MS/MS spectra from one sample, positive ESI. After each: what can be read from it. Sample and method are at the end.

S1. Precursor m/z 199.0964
71.0491 48 C4H7O+
83.0490 39 C5H7O+
93.0698 40 C7H9+
97.0283 34 C5H5O2+
111.0440 98 C6H7O2+ (loss of C4H8O2)
111.0803 54 C7H11O+ (loss of C3H4O3)
121.0648 43 C8H9O+ (loss of C2H6O3)
125.0232 104 C6H5O3+ (loss of C4H10O)
125.0596 70 C7H9O2+ (loss of C3H6O2)
135.0803 75 C9H11O+ (loss of CH2O2 + H2O)
139.0389 70 C7H7O3+ (loss of C3H8O)
139.0752 65 C8H11O2+ (loss of C2H4O2)
142.0498 74
153.0908 177 C9H13O2+ (loss of CH2O2)
163.0752 343 C10H11O2+ (loss of 2 H2O)
180.1018 50
181.0858 179 C10H13O3+ (loss of H2O)
199.0966 999 C10H15O4+ (precursor)
Ion formula C10H15O4+; adduct and structure open. Confidence 1.00. tR 1.2 min.

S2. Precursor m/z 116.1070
56.9650 19
57.0337 27 C3H5O+ (loss of C3H9N)
57.0701 300 C4H9+ (loss of C2H5NO)
59.0494 62 C3H7O+ (loss of C3H7N)
60.0446 22 C2H6NO+ (loss of C4H8)
69.0335 33
69.0700 114 C5H9+ (loss of CH5NO)
70.0652 99 C4H8N+ (loss of C2H6O)
70.0733 23
71.0491 31 C4H7O+ (loss of C2H7N)
72.0808 22 C4H10N+ (loss of C2H4O)
74.0602 22 C3H8NO+ (loss of C3H6)
88.0757 34 C4H10NO+ (loss of C2H4)
97.0648 21
98.0599 27
98.0964 66 C6H12N+ (loss of H2O)
99.0440 30
116.1069 999 C6H14NO+ (precursor)
Ion formula C6H14NO+; adduct and structure open. Confidence 1.00. tR 1.3 min.

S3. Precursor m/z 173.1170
57.0337 149 C3H5O+
67.0543 651 C5H7+
71.0491 208 C4H7O+
81.0698 127 C6H9+ (loss of C3H8O3)
85.0647 119 C5H9O+ (loss of C4H8O2)
99.0440 215 C5H7O2+ (loss of C4H10O)
109.0647 135 C7H9O+ (loss of C2H8O2)
109.1011 999 C8H13+ (loss of CH2O2 + H2O)
113.0596 621 C6H9O2+ (loss of C3H8O)
122.0191 144
127.0753 166 C7H11O2+ (loss of C2H6O)
130.0281 139
137.0596 102
146.0598 116
149.9403 121
150.0140 371
155.0701 120
173.1167 135 C9H17O3+ (precursor)
Likely formula C9H16O3 ([M+H]+, ion C9H17O3+). Confidence 0.97. tR 1.3 min.

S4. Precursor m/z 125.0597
55.0545 33 C4H7+ (loss of C3H2O2)
68.9971 56 C3HO2+ (loss of C4H8)
69.0335 36 C4H5O+ (loss of C3H4O)
69.0699 37 C5H9+ (loss of C2O2)
79.0178 35 C5H3O+ (loss of C2H6O)
79.0542 220 C6H7+ (loss of CH2O2)
80.0494 33
81.0699 89 C6H9+ (loss of CO2)
83.0491 112 C5H7O+ (loss of C2H2O)
84.9596 110
96.0443 34
96.0524 34
97.0284 85 C5H5O2+ (loss of C2H4)
97.0647 198 C6H9O+ (loss of CO)
102.9702 30
107.0490 91 C7H7O+ (loss of H2O)
107.0854 30
125.0597 999 C7H9O2+ (precursor)
Ion formula C7H9O2+; adduct and structure open. Confidence 1.00. tR 1.4 min.

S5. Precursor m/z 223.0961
97.0885 147
111.0439 457 C6H7O2+
113.9636 155
135.0803 122 C9H11O+ (loss of C3H4O3)
141.9585 168
145.0647 205 C10H9O+ (loss of C2H6O3)
147.0803 80 C10H11O+ (loss of C2H4O3)
149.0232 196 C8H5O3+ (loss of C4H10O)
149.0596 101 C9H9O2+ (loss of C3H6O2)
159.9689 236
163.0752 175 C10H11O2+ (loss of C2H4O2)
177.0905 101 C11H13O2+ (loss of CH2O2)
179.1064 77 C11H15O2+ (loss of CO2)
180.1016 197
181.0857 999 C10H13O3+ (loss of C2H2O)
191.0700 107 C11H11O3+ (loss of CH4O)
205.0853 264 C12H13O3+ (loss of H2O)
223.0956 990 C12H15O4+ (precursor)
Likely formula C12H14O4 ([M+H]+, ion C12H15O4+). Confidence 0.88. tR 1.4 min.

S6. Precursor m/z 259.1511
151.0725 192
165.0881 999 C6H9N6+ (loss of C3H10O3)
166.0925 30
195.0986 699 C7H11N6O+ (loss of C2H8O2)
196.1023 30
219.0625 59
227.1247 215 C8H15N6O2+ (loss of CH4O)
231.0648 56
Likely formula C9H18N6O3 ([M+H]+, ion C9H19N6O3+). Confidence 0.97. tR 1.5 min.
Chance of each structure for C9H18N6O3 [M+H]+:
COCNc1nc(NCOC)nc(NCOC)n1 (0.45)
COCNc1nc(N)nc(N(COC)COC)n1 (0.24)
something else (0.31)

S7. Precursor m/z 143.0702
55.0544 30
57.0337 999 C3H5O+ (loss of C4H6O2)
69.0335 35
79.0178 69 C5H3O+ (loss of C2H8O2)
79.0541 35
88.0230 49
97.0283 37
97.0647 117 C6H9O+ (loss of CH2O2)
97.1012 35
98.0599 49
120.0234 103
125.0232 109
125.0596 369 C7H9O2+ (loss of H2O)
126.0369 36
143.0702 206 C7H11O3+ (precursor)
Ion formula C7H11O3+; adduct and structure open. Confidence 1.00. tR 1.5 min.

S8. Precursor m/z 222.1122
91.0541 124 C7H7+
97.0885 596
111.0440 427 C6H7O2+
117.0697 182 C9H9+
119.0490 152 C8H7O+
119.0853 151 C9H11+
135.0803 430 C9H11O+ (loss of C3H5NO2)
139.0990 132
145.0647 287 C10H9O+ (loss of C2H7NO2)
149.0233 196 C8H5O3+ (loss of C4H11N)
162.0910 348 C10H12NO+ (loss of C2H4O2)
163.0752 360 C10H11O2+ (loss of C2H5NO)
176.0699 273 C10H10NO2+ (loss of C2H6O)
178.1225 164 C11H16NO+ (loss of CO2)
180.1017 887 C10H14NO2+ (loss of C2H2O)
181.0857 999 C10H13O3+ (loss of C2H3N)
205.0852 235 C12H13O3+ (loss of NH3)
222.1121 867 C12H16NO3+ (precursor)
Ion formula C12H16NO3+; adduct and structure open. Confidence 1.00. tR 1.5 min.

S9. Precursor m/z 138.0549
56.9650 85
67.0542 96 C5H7+ (loss of C2HNO2)
81.0698 142
91.0541 177
93.0698 152
95.0490 145 C6H7O+ (loss of HNCO)
97.0647 84
109.0283 127 C6H5O2+ (loss of CH3N)
109.0647 98
110.0601 105 C6H8NO+ (loss of CO)
111.0440 96 C6H7O2+ (loss of HCN)
114.9708 94
115.9699 80
119.0490 333
120.0443 999 C7H6NO+ (loss of H2O)
121.0283 385 C7H5O2+ (loss of NH3)
127.0389 82
138.0546 340 C7H8NO2+ (precursor)
Ion formula C7H8NO2+; adduct and structure open. Confidence 1.00. tR 1.5 min.

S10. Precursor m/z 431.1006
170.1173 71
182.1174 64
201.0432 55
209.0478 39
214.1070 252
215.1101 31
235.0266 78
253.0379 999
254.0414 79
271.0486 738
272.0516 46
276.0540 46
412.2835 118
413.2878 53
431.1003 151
No confident match or formula. tR 1.6 min.

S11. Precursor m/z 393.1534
71.0856 31
81.0697 51 C6H9+
109.0648 64 C7H9O+
137.0596 211 C8H9O2+
149.0231 217 C8H5O3+
150.0265 115
197.0806 999 C10H13O4+
198.0843 63
198.1121 88
253.0376 46
Ion formula C20H25O8+; adduct and structure open. Confidence 0.99. tR 1.6 min.

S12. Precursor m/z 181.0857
57.0337 33 C3H5O+
79.0542 49 C6H7+
93.0698 100 C7H9+ (loss of C3H4O3)
95.0490 102 C6H7O+ (loss of C4H6O2)
97.0283 38 C5H5O2+ (loss of C5H8O)
107.0490 37 C7H7O+ (loss of C3H6O2)
107.0854 71 C8H11+ (loss of C2H2O3)
111.0439 44 C6H7O2+ (loss of C4H6O)
117.0697 47 C9H9+ (loss of CH2O2 + H2O)
121.0647 223 C8H9O+ (loss of C2H4O2)
123.0439 428 C7H7O2+ (loss of C3H6O)
125.0596 36 C7H9O2+ (loss of C3H4O)
135.0805 201 C9H11O+ (loss of CH2O2)
135.0914 36
137.1069 37
139.0752 97 C8H11O2+ (loss of C2H2O)
163.0751 361 C10H11O2+ (loss of H2O)
181.0852 999 C10H13O3+ (precursor)
Ion formula C10H13O3+; adduct and structure open. Confidence 1.00. tR 1.6 min.

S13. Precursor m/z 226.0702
57.0337 121 C3H5O+
89.0232 62 C3H5O3+
110.0599 999 C6H8NO+
113.0595 64 C6H9O2+
139.0751 69 C8H11O2+ (loss of C2HNO3)
151.0726 350
165.0883 430
167.0701 107 C9H11O3+ (loss of CHNO2)
172.0391 828 C10H6NO2+ (loss of 3 H2O)
180.0649 85 C9H10NO3+ (loss of CH2O2)
180.1010 67
184.0967 71
190.0497 705 C10H8NO3+ (loss of 2 H2O)
195.0986 100
207.0629 320
208.0601 567 C10H10NO4+ (loss of H2O)
209.1166 62
226.0708 108 C10H12NO5+ (precursor)
Likely formula C10H11NO5 ([M+H]+, ion C10H12NO5+). Confidence 0.97. tR 1.7 min.
Chance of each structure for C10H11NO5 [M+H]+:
O=C(O)CC(O)C(=O)Nc1ccccc1O (in silico) (0.07)
O=C(CC(O)C(=O)O)Nc1ccccc1O (in silico) (0.03)
something else (0.90)

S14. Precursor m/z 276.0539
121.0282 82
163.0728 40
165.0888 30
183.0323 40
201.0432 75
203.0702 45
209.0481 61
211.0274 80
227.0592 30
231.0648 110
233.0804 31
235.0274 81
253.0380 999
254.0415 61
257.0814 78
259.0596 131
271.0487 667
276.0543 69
No annotation. tR 1.7 min.

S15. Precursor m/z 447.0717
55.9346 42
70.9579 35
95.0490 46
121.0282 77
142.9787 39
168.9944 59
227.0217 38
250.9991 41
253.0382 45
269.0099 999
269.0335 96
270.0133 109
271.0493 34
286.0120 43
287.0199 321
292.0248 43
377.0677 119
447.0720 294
No confident match or formula. tR 1.7 min.

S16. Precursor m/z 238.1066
81.0698 79 C6H9+
95.0490 31
109.0647 87 C7H9O+
133.0647 41 C9H9O+
137.0596 253 C8H9O2+
151.0753 30
161.0596 36
179.0701 34
197.0807 999 C10H13O4+ (loss of C2H3N)
198.0845 55
198.1123 148
238.1068 69 C12H16NO4+ (precursor)
Ion formula C12H16NO4+; adduct and structure open. Confidence 0.95. tR 1.8 min.

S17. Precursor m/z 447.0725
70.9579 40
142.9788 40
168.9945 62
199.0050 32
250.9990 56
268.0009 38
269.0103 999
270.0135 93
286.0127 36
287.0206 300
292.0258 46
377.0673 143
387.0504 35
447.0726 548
Unknown. tR 1.9 min.

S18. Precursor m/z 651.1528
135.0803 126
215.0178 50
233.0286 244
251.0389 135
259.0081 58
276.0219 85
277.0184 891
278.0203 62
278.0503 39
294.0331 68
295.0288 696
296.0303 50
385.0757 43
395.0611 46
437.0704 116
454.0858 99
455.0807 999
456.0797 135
Unassigned. tR 1.9 min.

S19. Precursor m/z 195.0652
79.0542 203 C6H7+
81.0698 52 C6H9+
89.0596 77
93.0698 121 C7H9+
105.0699 60 C8H9+ (loss of C2H2O4)
107.0491 189 C7H7O+ (loss of C3H4O3)
121.0647 170 C8H9O+ (loss of C2H2O3)
125.0596 68 C7H9O2+ (loss of C3H2O2)
131.0490 54 C9H7O+ (loss of CH2O2 + H2O)
135.0439 507 C8H7O2+ (loss of C2H4O2)
149.0596 219 C9H9O2+ (loss of CH2O2)
150.0912 63
153.0545 98 C8H9O3+ (loss of C2H2O)
165.0882 80
167.0337 63 C8H7O4+ (loss of C2H4)
177.0544 189 C10H9O3+ (loss of H2O)
178.0861 234
195.0652 999 C10H11O4+ (precursor)
Ion formula C10H11O4+; adduct and structure open. Confidence 1.00. tR 1.9 min.

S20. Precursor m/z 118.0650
53.0389 62 C4H5+ (loss of C4H3N)
65.0387 47 C5H5+ (loss of C3H3N)
72.0808 123
91.0542 999 C7H7+ (loss of HCN)
95.0491 136
118.0650 416 C8H8N+ (precursor)
Ion formula C8H8N+; adduct and structure open. Confidence 1.00. tR 1.9 min.

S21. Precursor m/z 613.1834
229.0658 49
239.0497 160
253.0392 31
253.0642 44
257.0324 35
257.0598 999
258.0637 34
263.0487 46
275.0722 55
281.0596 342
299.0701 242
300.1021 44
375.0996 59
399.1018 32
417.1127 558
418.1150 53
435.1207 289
Unknown. tR 2.0 min.

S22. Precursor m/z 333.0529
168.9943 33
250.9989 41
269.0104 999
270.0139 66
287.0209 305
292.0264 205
No confident match or formula. tR 2.0 min.

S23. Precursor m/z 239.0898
81.0698 87 C6H9+
95.0490 36
109.0647 105 C7H9O+
133.0647 44 C9H9O+
137.0596 295 C8H9O2+
138.0630 37
151.0752 38
161.0595 32
179.0700 33
197.0807 999 C10H13O4+ (loss of C2H2O)
198.0840 213
198.1122 233
221.0792 63
239.0887 115 C12H15O5+ (precursor)
Likely formula C12H14O5 ([M+H]+, ion C12H15O5+). Confidence 0.93. tR 2.0 min.

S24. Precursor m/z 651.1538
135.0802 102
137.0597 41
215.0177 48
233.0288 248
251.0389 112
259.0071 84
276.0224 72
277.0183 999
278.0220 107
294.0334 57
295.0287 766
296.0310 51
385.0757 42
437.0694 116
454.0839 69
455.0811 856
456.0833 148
No confident match or formula. tR 2.1 min.

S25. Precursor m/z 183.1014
79.0542 50 C6H7+
81.0698 53 C6H9+
93.0698 163 C7H9+ (loss of C3H6O3)
95.0490 30 C6H7O+ (loss of C4H8O2)
95.0854 72 C7H11+ (loss of C3H4O3)
97.0647 175 C6H9O+ (loss of C4H6O2)
105.0698 31 C8H9+ (loss of C2H6O3)
111.0438 30 C6H7O2+ (loss of C4H8O)
113.9635 29
119.0854 58 C9H11+ (loss of CH2O2 + H2O)
123.0439 163 C7H7O2+ (loss of C3H8O)
123.0803 177 C8H11O+ (loss of C2H4O2)
124.0471 23
125.0596 301 C7H9O2+ (loss of C3H6O)
137.0959 56 C9H13O+ (loss of CH2O2)
147.0803 35 C10H11O+ (loss of 2 H2O)
165.0909 50 C10H13O2+ (loss of H2O)
183.1014 999 C10H15O3+ (precursor)
Ion formula C10H15O3+; adduct and structure open. Confidence 1.00. tR 2.2 min.

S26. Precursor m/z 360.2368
73.0284 58 C3H5O2+
76.0756 101 C3H10NO+
81.0698 87 C6H9+
84.0808 67 C5H10N+
116.1068 999 C6H14NO+
117.1101 34
123.1166 252 C9H15+
142.1224 43 C8H16NO+
145.0494 54 C6H9O4+
159.0650 61 C7H11O4+
176.0914 40
216.1227 234 C10H18NO4+
360.2373 614 C18H34NO6+ (precursor)
Likely formula C18H33NO6 ([M+H]+, ion C18H34NO6+). Confidence 0.95. tR 2.2 min.

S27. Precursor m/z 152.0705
79.0542 258 C6H7+ (loss of C2H3NO2)
81.0698 52 C6H9+ (loss of C2HNO2)
91.0541 34
93.0698 40 C7H9+ (loss of CHNO2)
95.0490 58 C6H7O+ (loss of C2H3NO)
95.0854 44
105.0698 111
107.0490 238 C7H7O+ (loss of CH3NO)
107.0854 59
109.0647 53 C7H9O+ (loss of HNCO)
110.0599 999 C6H8NO+ (loss of C2H2O)
111.0439 55 C6H7O2+ (loss of C2H3N)
111.0631 39
123.0803 45
125.0596 63 C7H9O2+ (loss of HCN)
133.0646 50
135.0439 101 C8H7O2+ (loss of NH3)
152.0694 85 C8H10NO2+ (precursor)
Ion formula C8H10NO2+; adduct and structure open. Confidence 1.00. tR 2.2 min.

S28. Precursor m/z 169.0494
79.0542 154 C6H7+ (loss of C2H2O4)
81.0334 33 C5H5O+ (loss of C3H4O3)
81.0698 53 C6H9+ (loss of C2O4)
95.0490 70 C6H7O+ (loss of C2H2O3)
95.0854 47
105.0698 30
107.0490 45 C7H7O+ (loss of CH2O3)
109.0283 81 C6H5O2+ (loss of C2H4O2)
109.0647 62
111.0439 25 C6H7O2+ (loss of C2H2O2)
122.0679 37
123.0439 319 C7H7O2+ (loss of CH2O2)
123.0801 88
133.1010 25
141.0545 32 C7H9O3+ (loss of CO)
151.0388 121 C8H7O3+ (loss of H2O)
151.0751 110
169.0493 999 C8H9O4+ (precursor)
Level 3: related to the [M+H]+ ion of 2-(hydroxymethyl)benzoic acid, O=C(O)c1ccccc1CO, with +O (+15.9949 Da). Likely C8H8O4, observed as [M+H]+. Treat the relationship as a lead only. tR 2.2 min.

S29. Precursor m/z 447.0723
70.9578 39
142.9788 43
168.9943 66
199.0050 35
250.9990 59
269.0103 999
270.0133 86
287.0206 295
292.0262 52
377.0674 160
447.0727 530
Unassigned. tR 2.2 min.

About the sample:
Organism: Alternaria
Acquired on: Q Exactive
Extract: ethyl acetate
Material: fungal culture extract
Method: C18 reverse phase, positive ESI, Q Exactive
Time: 3 weeks
Title: Chemical and Genetic Fungal Diversity
Keywords: LCMS, ALTERNARIA
